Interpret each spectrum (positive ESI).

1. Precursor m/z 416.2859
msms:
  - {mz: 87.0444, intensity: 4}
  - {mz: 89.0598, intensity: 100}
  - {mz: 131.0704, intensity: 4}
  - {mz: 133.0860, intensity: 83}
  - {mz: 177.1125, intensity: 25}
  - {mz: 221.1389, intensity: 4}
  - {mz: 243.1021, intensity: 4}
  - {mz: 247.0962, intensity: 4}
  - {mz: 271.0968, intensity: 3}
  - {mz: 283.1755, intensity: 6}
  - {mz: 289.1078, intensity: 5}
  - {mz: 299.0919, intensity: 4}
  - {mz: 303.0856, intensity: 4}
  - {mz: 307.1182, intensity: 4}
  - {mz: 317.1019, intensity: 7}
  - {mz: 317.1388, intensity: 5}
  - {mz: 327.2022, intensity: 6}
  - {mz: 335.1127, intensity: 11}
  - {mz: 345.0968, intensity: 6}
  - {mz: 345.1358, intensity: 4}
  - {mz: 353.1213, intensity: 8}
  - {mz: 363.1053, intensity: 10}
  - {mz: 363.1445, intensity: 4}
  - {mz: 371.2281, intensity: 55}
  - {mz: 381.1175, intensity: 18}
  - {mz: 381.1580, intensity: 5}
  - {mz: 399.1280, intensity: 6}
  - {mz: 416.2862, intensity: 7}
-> Likely formula C18H38O9 ([M+NH4]+, ion C18H42NO9+). Confidence 0.96. Elutes at 4.5 min.
Assigned peaks: m/z 89.0598 C4H9O2+; m/z 133.0860 C6H13O3+; m/z 177.1125 C8H17O4+; m/z 221.1389 C10H21O5+; m/z 283.1755 C12H27O7+; m/z 327.2022 C14H31O8+; m/z 371.2281 C16H35O9+; m/z 416.2862 C18H42NO9+ (precursor)

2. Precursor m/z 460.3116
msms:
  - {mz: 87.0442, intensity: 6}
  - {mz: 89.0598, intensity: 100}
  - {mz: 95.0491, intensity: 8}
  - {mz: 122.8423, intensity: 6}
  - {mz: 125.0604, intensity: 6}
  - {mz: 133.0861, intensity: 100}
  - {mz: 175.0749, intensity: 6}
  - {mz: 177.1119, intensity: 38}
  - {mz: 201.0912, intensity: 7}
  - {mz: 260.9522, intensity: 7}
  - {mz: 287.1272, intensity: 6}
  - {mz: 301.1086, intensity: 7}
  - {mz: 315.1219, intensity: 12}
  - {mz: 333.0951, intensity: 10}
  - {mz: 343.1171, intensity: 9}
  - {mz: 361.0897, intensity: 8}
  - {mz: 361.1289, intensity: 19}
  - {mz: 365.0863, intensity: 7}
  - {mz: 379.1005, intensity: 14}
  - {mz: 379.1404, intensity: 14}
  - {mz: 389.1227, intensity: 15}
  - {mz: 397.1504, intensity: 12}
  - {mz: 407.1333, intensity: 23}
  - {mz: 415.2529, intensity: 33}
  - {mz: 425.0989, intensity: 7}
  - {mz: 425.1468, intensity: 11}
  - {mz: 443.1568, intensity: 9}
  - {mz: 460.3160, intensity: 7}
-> Likely formula C20H42O10 ([M+NH4]+, ion C20H46NO10+). Likely class: Organooxygen compounds. Confidence 0.92. Elutes at 4.8 min.
Assigned peaks: m/z 87.0442 C4H7O2+; m/z 89.0598 C4H9O2+; m/z 95.0491 C6H7O+; m/z 125.0604 C7H9O2+; m/z 133.0861 C6H13O3+; m/z 175.0749 C11H11O2+; m/z 177.1119 C8H17O4+; m/z 201.0912 C13H13O2+; m/z 415.2529 C18H39O10+; m/z 460.3160 C20H46NO10+ (precursor)

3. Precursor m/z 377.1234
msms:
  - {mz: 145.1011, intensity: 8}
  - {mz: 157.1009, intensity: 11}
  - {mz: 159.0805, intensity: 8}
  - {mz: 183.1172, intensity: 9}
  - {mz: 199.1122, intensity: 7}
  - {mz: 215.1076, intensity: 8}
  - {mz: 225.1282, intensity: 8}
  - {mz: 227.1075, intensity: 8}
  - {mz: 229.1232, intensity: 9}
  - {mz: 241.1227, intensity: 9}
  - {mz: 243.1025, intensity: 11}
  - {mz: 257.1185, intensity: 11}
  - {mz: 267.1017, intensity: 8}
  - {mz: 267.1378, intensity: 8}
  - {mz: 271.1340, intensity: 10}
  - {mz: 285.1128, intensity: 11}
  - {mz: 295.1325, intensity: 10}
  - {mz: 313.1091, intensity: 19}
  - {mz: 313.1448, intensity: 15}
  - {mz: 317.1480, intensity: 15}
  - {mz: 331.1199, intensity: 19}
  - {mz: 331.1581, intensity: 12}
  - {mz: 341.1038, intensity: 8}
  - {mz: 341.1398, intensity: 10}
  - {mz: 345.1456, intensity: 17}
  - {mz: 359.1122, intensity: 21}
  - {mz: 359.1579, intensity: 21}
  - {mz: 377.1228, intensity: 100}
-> Ion formula C19H21O8+; adduct and structure open. Possibly formed in the source. Confidence 0.95. Elutes at 5.0 min.
Assigned peaks: m/z 145.1011 C11H13+; m/z 157.1009 C12H13+; m/z 159.0805 C11H11O+; m/z 183.1172 C14H15+; m/z 199.1122 C14H15O+; m/z 215.1076 C14H15O2+; m/z 225.1282 C16H17O+; m/z 227.1075 C15H15O2+; m/z 229.1232 C15H17O2+; m/z 241.1227 C16H17O2+; m/z 243.1025 C15H15O3+; m/z 267.1017 C17H15O3+; m/z 271.1340 C17H19O3+; m/z 285.1128 C17H17O4+; m/z 359.1122 C19H19O7+; m/z 377.1228 C19H21O8+ (precursor)

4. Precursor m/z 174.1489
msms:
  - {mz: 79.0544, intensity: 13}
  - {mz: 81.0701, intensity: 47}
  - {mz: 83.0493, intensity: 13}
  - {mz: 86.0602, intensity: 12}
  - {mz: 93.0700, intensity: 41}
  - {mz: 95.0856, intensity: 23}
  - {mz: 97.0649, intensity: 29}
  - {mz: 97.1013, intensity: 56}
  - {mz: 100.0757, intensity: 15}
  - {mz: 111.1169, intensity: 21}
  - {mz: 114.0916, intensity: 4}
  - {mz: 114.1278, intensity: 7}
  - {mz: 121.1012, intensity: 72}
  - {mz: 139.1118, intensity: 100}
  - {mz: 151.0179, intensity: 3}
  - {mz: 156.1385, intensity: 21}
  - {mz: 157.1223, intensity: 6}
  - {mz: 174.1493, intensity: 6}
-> Ion formula C9H20NO2+; adduct and structure open. Likely class: Fatty Acyls. Confidence 1.00. Elutes at 5.2 min.
Assigned peaks: m/z 79.0544 C6H7+; m/z 81.0701 C6H9+; m/z 83.0493 C5H7O+; m/z 86.0602 C4H8NO+; m/z 93.0700 C7H9+; m/z 95.0856 C7H11+; m/z 97.0649 C6H9O+; m/z 97.1013 C7H13+; m/z 100.0757 C5H10NO+; m/z 111.1169 C8H15+; m/z 114.0916 C6H12NO+; m/z 114.1278 C7H16N+; m/z 121.1012 C9H13+; m/z 139.1118 C9H15O+; m/z 156.1385 C9H18NO+; m/z 157.1223 C9H17O2+; m/z 174.1493 C9H20NO2+ (precursor)

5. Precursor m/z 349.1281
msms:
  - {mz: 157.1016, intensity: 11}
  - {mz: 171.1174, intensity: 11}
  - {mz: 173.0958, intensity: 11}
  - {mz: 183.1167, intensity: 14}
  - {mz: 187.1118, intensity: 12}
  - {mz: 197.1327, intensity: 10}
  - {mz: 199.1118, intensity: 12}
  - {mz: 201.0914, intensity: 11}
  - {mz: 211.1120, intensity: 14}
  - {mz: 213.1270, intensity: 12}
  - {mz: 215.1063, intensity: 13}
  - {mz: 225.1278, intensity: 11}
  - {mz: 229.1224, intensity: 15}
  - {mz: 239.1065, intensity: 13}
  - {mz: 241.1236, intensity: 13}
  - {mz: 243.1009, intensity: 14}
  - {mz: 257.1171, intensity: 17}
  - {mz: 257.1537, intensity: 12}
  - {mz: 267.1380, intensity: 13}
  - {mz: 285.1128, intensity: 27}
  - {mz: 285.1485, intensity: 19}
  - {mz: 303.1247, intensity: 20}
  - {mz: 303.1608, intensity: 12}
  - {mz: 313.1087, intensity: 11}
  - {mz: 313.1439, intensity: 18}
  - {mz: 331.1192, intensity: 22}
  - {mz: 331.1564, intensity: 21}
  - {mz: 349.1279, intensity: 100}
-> Ion formula C18H21O7+; adduct and structure open. Confidence 0.96. Elutes at 5.5 min.
Assigned peaks: m/z 157.1016 C12H13+; m/z 171.1174 C13H15+; m/z 173.0958 C12H13O+; m/z 183.1167 C14H15+; m/z 187.1118 C13H15O+; m/z 197.1327 C15H17+; m/z 199.1118 C14H15O+; m/z 201.0914 C13H13O2+; m/z 211.1120 C15H15O+; m/z 213.1270 C15H17O+; m/z 215.1063 C14H15O2+; m/z 225.1278 C16H17O+; m/z 229.1224 C15H17O2+; m/z 239.1065 C16H15O2+; m/z 243.1009 C15H15O3+; m/z 257.1171 C16H17O3+; m/z 285.1128 C17H17O4+; m/z 349.1279 C18H21O7+ (precursor)

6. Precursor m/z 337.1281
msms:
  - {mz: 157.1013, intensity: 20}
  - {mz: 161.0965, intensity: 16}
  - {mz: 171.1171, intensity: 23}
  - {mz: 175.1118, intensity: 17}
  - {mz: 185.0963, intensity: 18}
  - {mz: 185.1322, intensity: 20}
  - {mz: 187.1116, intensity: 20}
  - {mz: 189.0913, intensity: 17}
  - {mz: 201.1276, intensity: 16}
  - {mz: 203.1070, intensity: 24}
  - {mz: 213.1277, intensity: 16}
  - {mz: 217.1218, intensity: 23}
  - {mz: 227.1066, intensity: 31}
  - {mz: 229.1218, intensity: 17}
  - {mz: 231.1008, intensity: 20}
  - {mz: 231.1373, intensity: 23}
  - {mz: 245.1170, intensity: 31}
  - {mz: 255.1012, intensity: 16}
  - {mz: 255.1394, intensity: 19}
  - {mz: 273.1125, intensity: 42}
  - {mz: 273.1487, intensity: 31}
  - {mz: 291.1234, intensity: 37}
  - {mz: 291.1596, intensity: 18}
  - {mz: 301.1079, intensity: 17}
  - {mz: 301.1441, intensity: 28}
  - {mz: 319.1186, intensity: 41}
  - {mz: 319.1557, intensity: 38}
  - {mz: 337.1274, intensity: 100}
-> Ion formula C17H21O7+; adduct and structure open. Confidence 0.99. Elutes at 5.9 min.
Assigned peaks: m/z 157.1013 C12H13+; m/z 161.0965 C11H13O+; m/z 171.1171 C13H15+; m/z 175.1118 C12H15O+; m/z 185.0963 C13H13O+; m/z 185.1322 C14H17+; m/z 187.1116 C13H15O+; m/z 189.0913 C12H13O2+; m/z 201.1276 C14H17O+; m/z 203.1070 C13H15O2+; m/z 213.1277 C15H17O+; m/z 217.1218 C14H17O2+; m/z 227.1066 C15H15O2+; m/z 229.1218 C15H17O2+; m/z 231.1008 C14H15O3+; m/z 231.1373 C15H19O2+; m/z 245.1170 C15H17O3+; m/z 255.1012 C16H15O3+; m/z 273.1125 C16H17O4+; m/z 291.1234 C16H19O5+; m/z 301.1079 C17H17O5+; m/z 319.1186 C17H19O6+; m/z 337.1274 C17H21O7+ (precursor)

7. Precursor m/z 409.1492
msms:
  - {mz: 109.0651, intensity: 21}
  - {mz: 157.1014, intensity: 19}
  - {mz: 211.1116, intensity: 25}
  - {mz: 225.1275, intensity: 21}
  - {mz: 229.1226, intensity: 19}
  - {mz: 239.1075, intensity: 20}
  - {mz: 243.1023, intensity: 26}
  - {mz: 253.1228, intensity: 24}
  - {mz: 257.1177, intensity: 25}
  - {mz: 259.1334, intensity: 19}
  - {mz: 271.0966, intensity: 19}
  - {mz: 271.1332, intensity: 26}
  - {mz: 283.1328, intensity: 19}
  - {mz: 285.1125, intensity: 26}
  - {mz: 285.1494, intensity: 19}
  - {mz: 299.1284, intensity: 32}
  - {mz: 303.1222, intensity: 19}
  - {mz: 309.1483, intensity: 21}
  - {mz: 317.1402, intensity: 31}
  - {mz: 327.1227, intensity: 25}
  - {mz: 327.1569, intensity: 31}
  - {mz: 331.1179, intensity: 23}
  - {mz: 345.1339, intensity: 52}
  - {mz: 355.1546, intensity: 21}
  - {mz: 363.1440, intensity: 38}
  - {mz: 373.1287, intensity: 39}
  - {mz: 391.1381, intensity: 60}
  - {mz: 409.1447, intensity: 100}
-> Not annotated. Elutes at 5.9 min.

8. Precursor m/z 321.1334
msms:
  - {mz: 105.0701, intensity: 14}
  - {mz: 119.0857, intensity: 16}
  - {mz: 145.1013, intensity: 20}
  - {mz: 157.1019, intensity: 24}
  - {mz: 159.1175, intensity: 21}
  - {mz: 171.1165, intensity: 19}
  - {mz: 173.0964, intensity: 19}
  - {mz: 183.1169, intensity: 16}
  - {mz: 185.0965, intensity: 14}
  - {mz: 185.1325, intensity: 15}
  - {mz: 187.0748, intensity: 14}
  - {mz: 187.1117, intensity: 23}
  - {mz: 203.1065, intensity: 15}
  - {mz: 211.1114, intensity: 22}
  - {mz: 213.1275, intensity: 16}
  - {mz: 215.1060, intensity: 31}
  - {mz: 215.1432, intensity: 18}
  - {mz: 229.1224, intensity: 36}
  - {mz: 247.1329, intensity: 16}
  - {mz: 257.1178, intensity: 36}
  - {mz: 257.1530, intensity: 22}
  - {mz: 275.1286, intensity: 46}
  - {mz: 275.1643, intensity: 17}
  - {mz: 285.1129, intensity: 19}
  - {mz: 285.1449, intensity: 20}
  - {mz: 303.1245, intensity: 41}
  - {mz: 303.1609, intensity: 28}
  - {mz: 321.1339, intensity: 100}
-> Ion formula C17H21O6+; adduct and structure open. Possibly formed in the source. Confidence 1.00. Elutes at 5.9 min.
Assigned peaks: m/z 105.0701 C8H9+; m/z 119.0857 C9H11+; m/z 145.1013 C11H13+; m/z 157.1019 C12H13+; m/z 159.1175 C12H15+; m/z 171.1165 C13H15+; m/z 173.0964 C12H13O+; m/z 183.1169 C14H15+; m/z 185.0965 C13H13O+; m/z 185.1325 C14H17+; m/z 187.0748 C12H11O2+; m/z 187.1117 C13H15O+; m/z 203.1065 C13H15O2+; m/z 211.1114 C15H15O+; m/z 213.1275 C15H17O+; m/z 215.1060 C14H15O2+; m/z 215.1432 C15H19O+; m/z 229.1224 C15H17O2+; m/z 247.1329 C15H19O3+; m/z 257.1178 C16H17O3+; m/z 275.1286 C16H19O4+; m/z 285.1129 C17H17O4+; m/z 321.1339 C17H21O6+ (precursor)

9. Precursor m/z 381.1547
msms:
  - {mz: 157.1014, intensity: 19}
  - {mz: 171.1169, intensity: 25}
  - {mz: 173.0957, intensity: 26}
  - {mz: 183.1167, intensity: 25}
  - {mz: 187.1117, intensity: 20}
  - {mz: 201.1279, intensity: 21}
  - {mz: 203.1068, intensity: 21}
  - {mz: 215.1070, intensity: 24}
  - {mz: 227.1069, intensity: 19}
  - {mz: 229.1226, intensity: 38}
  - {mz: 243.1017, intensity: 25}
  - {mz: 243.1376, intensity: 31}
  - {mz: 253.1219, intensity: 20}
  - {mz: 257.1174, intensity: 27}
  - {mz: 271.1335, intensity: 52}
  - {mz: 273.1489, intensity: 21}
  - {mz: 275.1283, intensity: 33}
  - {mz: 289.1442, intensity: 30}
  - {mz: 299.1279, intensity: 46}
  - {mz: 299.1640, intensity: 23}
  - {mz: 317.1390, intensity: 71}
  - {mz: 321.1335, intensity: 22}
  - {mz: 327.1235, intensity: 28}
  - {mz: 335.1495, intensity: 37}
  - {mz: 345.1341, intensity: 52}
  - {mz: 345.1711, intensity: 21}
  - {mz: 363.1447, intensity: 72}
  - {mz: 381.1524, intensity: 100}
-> Not annotated. Elutes at 6.2 min.

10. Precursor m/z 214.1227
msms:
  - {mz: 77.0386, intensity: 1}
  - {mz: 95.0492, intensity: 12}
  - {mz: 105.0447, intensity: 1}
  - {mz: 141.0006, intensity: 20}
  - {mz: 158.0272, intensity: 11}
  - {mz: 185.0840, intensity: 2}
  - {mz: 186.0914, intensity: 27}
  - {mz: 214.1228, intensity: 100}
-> Ion formula C14H16NO+; adduct and structure open. Confidence 1.00. Elutes at 6.3 min.
Assigned peaks: m/z 77.0386 C6H5+; m/z 95.0492 C6H7O+; m/z 186.0914 C12H12NO+; m/z 214.1228 C14H16NO+ (precursor)

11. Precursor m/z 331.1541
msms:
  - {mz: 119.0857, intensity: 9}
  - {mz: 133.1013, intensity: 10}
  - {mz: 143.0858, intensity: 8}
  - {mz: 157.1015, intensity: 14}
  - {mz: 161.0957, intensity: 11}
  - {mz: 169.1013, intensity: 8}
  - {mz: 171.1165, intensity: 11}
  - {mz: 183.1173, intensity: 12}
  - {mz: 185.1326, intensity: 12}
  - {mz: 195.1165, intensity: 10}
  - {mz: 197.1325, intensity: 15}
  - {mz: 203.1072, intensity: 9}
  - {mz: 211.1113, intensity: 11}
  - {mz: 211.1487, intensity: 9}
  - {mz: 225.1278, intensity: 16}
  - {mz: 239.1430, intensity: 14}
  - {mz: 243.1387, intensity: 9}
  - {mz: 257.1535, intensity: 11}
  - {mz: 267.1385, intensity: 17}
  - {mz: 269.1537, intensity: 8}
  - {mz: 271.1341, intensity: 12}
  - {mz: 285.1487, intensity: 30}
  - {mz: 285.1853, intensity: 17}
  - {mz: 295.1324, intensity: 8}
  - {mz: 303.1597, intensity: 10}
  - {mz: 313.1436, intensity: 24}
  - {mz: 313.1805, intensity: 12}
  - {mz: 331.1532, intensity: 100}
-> Ion formula C19H23O5+; adduct and structure open. Confidence 1.00. Elutes at 7.5 min.
Assigned peaks: m/z 119.0857 C9H11+; m/z 133.1013 C10H13+; m/z 143.0858 C11H11+; m/z 157.1015 C12H13+; m/z 161.0957 C11H13O+; m/z 169.1013 C13H13+; m/z 171.1165 C13H15+; m/z 183.1173 C14H15+; m/z 185.1326 C14H17+; m/z 195.1165 C15H15+; m/z 197.1325 C15H17+; m/z 203.1072 C13H15O2+; m/z 211.1113 C15H15O+; m/z 211.1487 C16H19+; m/z 225.1278 C16H17O+; m/z 239.1430 C17H19O+; m/z 243.1387 C16H19O2+; m/z 257.1535 C17H21O2+; m/z 267.1385 C18H19O2+; m/z 269.1537 C18H21O2+; m/z 271.1341 C17H19O3+; m/z 285.1487 C18H21O3+; m/z 295.1324 C19H19O3+; m/z 303.1597 C18H23O4+; m/z 313.1436 C19H21O4+; m/z 331.1532 C19H23O5+ (precursor)

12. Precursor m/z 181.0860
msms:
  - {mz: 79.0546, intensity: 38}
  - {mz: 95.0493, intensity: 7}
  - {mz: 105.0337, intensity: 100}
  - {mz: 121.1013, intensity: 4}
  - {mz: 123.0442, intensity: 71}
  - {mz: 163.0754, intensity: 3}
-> Likely formula C10H12O3 ([M+H]+, ion C10H13O3+). Confidence 1.00. Elutes at 7.7 min.
Assigned peaks: m/z 79.0546 C6H7+; m/z 95.0493 C6H7O+; m/z 105.0337 C7H5O+; m/z 123.0442 C7H7O2+
Possible structures for C10H12O3 [M+H]+ (probability): 2-hydroxypropyl benzoate, CC(O)COC(=O)c1ccccc1 (0.28); 1-hydroxypropan-2-yl benzoate, CC(CO)OC(=O)c1ccccc1 (0.16); 3-hydroxypropyl benzoate, O=C(OCCCO)c1ccccc1 (0.05); not listed (0.51)

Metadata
Source given for the study: environmental samples
Acquired on: Q Exactive
Sample: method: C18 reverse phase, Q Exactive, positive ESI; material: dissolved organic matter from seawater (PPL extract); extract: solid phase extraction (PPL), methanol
Dataset: Lab ETNP 2017 and 2018
